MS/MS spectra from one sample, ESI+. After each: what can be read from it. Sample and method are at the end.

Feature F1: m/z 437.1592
107.049 = 100 (C7H7O+), 121.065 = 14 (C8H9O+)
131.049 = 18 (C9H7O+), 149.060 = 52 (C9H9O2+)
271.096 = 38 (C16H15O4+), 283.096 = 18 (C17H15O4+)
285.075 = 22 (C16H13O5+), 297.076 = 14 (C17H13O5+)
401.138 = 17 (C25H21O5+), 419.148 = 13 (C25H23O6+)
Result: C25H25O7+; most likely C25H24O7 as [M+H]+. No structure assigned. tR 4.7 min.

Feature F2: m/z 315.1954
149.096 = 10 (C10H13O+), 187.075 = 14
213.127 = 28 (C15H17O+), 227.143 = 14 (C16H19O+)
241.195 = 10 (C18H25+), 251.179 = 23 (C19H23+)
269.190 = 62 (C19H25O+), 287.200 = 9
297.185 = 12 (C20H25O2+), 315.195 = 100 (C20H27O3+ (precursor))
Result: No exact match. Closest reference: 7-hydroxy-1,4a-dimethyl-9-oxo-7-propan-2-yl-2,3,4,4b,5,6,10,10a-octahydrophenanthrene-1-carboxylic acid, CC(C)C1(O)C=C2C(=O)CC3C(C)(C(=O)O)CCCC3(C)C2CC1 ([M+H-H2O]+ 317.2111), shifted by -2.0157 (-H2). That gives C20H27O3+. Treat the relationship as a lead only. tR 4.7 min.

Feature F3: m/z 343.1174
151.039 = 38 (C8H7O3+), 191.070 = 15 (C11H11O3+)
193.049 = 80 (C10H9O4+), 209.081 = 19 (C11H13O4+)
211.060 = 17 (C10H11O5+), 221.044 = 30 (C11H9O5+)
237.075 = 24 (C12H13O5+), 239.055 = 78 (C11H11O6+)
325.107 = 19 (C19H17O5+), 343.117 = 100 (C19H19O6+ (precursor))
Result: The ion is C19H19O6+. tR 4.7 min.

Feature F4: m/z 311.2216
55.018 = 34 (C3H3O+), 71.086 = 25 (C5H11+)
83.086 = 19 (C6H11+), 95.085 = 20 (C7H11+)
109.101 = 25 (C8H13+), 111.080 = 100 (C7H11O+)
139.112 = 35 (C9H15O+), 151.112 = 22 (C10H15O+)
293.211 = 52 (C18H29O3+), 311.221 = 25 (C18H31O4+ (precursor))
Result: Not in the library, but it fragments like FA 18:2;O offset by +13.9793 = +O -H2. Formula C18H30O4, [M+H]+. The formula is firmer than the structure. tR 4.8 min.

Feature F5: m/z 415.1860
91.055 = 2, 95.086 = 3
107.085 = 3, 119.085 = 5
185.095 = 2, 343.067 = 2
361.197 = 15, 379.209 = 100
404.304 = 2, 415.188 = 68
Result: No annotation. tR 4.8 min.

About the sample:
Source given for the study: environmental samples
Mass spectrometer: Q Exactive
Method: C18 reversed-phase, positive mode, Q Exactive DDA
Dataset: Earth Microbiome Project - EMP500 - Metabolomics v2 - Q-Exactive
